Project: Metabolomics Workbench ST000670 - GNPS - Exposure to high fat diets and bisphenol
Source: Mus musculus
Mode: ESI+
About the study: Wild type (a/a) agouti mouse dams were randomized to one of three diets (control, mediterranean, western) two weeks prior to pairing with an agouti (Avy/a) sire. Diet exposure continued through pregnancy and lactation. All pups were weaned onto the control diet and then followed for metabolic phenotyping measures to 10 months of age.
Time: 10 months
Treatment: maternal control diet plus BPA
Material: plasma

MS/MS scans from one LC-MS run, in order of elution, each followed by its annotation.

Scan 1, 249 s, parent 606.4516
124.998:3 184.073:72[C5H15NO4P+] 413.258:3 562.420:4[C30H61NO6P+ loss of C2H4O] 570.434:3 580.434:100[C30H63NO7P+ loss of C2H2] 606.448:78[C32H65NO7P+ (precursor)]
-> Likely formula C32H64NO7P ([M+H]+, ion C32H65NO7P+). Likely class: Glycerophospholipids.

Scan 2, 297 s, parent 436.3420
57.073:2 71.087:5 113.132:4[C8H17+] 149.023:100[C8H5O3+] 167.035:17[C8H7O4+] 261.152:5 267.267:2 275.168:2 279.159:12[C16H23O4+] 293.177:2 339.194:2 339.345:47 391.284:65[C24H39O4+ loss of C2H7N] 419.315:11[C26H43O4+ loss of NH3] 436.343:77[C26H46NO4+ (precursor)]
-> Likely formula C26H42O4 ([M+NH4]+, ion C26H46NO4+). Likely class: Benzene and substituted derivatives.

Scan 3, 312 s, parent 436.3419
71.086:4 113.132:2 149.023:100[C8H5O3+] 167.032:19 279.159:13[C16H23O4+] 391.283:65[C24H39O4+ loss of C2H7N] 417.157:2 419.165:3 419.320:3 436.342:87[C26H46NO4+ (precursor)]
-> Likely formula C26H42O4 ([M+NH4]+, ion C26H46NO4+). Likely class: Benzene and substituted derivatives.

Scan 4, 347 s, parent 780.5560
124.999:2[C2H6O4P+] 184.073:40[C5H15NO4P+] 184.960:1 494.323:1 778.051:4 780.549:100[C44H79NO8P+ (precursor)]
-> [M+H]+ of PC 36:5, C44H78NO8P (rule-based lipid annotation).

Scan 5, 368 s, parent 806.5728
86.097:1 125.000:3[C2H6O4P+] 184.073:34[C5H15NO4P+] 184.859:3 184.959:3 185.064:3 185.166:2 478.327:1 496.339:3 550.328:1 623.501:1 803.986:10 806.563:100[C46H81NO8P+ (precursor)]
-> Lipid: PC 38:6 (C46H80NO8P, [M+H]+).

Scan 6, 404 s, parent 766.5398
184.073:22[C5H15NO4P+] 625.519:88[C41H69O4+] 760.584:10 766.547:100[C43H77NO8P+ (precursor)]
-> Precursor ion composition C43H77NO8P+; no structure assigned.

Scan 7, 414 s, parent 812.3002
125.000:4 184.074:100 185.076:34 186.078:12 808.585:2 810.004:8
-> No annotation.

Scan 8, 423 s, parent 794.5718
184.073:52[C5H15NO4P+] 367.321:6[C23H43O3+] 653.551:100[C43H73O4+] 774.601:29 786.601:37
-> The ion is best explained as C45H81NO8P+.
